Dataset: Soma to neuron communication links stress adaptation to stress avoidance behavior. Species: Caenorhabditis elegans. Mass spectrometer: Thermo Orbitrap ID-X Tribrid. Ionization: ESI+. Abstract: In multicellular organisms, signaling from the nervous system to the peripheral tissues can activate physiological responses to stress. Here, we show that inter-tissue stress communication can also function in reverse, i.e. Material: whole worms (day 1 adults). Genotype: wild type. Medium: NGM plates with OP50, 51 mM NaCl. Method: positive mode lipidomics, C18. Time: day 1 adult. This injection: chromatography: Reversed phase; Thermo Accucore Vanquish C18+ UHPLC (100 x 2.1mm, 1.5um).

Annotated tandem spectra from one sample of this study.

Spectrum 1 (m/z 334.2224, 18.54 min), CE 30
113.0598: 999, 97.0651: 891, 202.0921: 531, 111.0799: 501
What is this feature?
Composition C16H32NO6+; not identified further.

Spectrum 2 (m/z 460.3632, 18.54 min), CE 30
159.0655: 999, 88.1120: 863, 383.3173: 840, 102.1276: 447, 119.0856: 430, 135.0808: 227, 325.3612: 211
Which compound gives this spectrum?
Fragment formulas: 159.0655 C7H11O4+, 135.0808 C9H11O+, 119.0856 C9H11+. Composition C25H50NO6+; not identified further.

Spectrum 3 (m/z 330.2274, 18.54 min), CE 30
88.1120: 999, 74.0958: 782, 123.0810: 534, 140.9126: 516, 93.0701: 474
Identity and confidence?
Fragment formulas: 123.0810 C8H11O+, 93.0701 C7H9+, 88.1120 C5H14N+, 74.0958 C4H12N+. Composition C17H32NO5+; not identified further.
Candidates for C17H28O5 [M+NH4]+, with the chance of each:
Arteether, CCOC1OC2OC3(C)CCC4C(C)CCC(C1C)C24OO3, p=26%
other, p=74%

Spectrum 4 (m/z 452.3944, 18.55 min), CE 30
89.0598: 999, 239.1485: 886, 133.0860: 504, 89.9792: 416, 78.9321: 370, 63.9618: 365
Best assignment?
Likely formula C24H50O6 ([M+NH4]+, ion C24H54NO6+).
Candidates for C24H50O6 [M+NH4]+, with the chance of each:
CCCCCCCCCCCCCCOCCOCCOCCOCCOCCO, p=30%
CCCCCCCCCCCCC(C)OCCOCCOCCOCCOCCO (in silico), p=6%
CCCCCCCCCCCC(CC)OCCOCCOCCOCCOCCO (in silico), p=3%
other, p=61%

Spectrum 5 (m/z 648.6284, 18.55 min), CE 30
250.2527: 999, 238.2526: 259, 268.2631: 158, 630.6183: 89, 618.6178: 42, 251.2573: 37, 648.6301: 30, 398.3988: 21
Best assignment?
Fragment formulas: 630.6183 C42H80NO2+, 618.6178 C41H80NO2+, 268.2631 C17H34NO+, 250.2527 C17H32N+, 238.2526 C16H32N+. Composition C42H82NO3+; not identified further.

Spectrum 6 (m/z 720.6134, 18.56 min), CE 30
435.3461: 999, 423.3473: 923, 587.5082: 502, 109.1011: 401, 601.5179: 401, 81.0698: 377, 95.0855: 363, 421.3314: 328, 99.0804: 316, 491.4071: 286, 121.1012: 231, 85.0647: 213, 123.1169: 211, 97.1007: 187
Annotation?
Peaks explained: 435.3461 C27H47O4+, 423.3473 C26H47O4+. Ion formula probably C44H82NO6+.

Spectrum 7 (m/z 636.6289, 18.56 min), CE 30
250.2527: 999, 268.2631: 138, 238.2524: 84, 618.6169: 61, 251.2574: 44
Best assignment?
Assigned ions: 268.2631 C17H34NO+, 250.2527 C17H32N+, 238.2524 C16H32N+. Likely formula C41H81NO3 ([M+H]+, ion C41H82NO3+).

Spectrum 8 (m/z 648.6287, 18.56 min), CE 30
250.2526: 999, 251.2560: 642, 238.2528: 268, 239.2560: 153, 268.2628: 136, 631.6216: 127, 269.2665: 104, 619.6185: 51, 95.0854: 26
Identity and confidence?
Assigned ions: 268.2628 C17H34NO+, 250.2526 C17H32N+, 238.2528 C16H32N+. Likely formula C42H81NO3 ([M+H]+, ion C42H82NO3+).
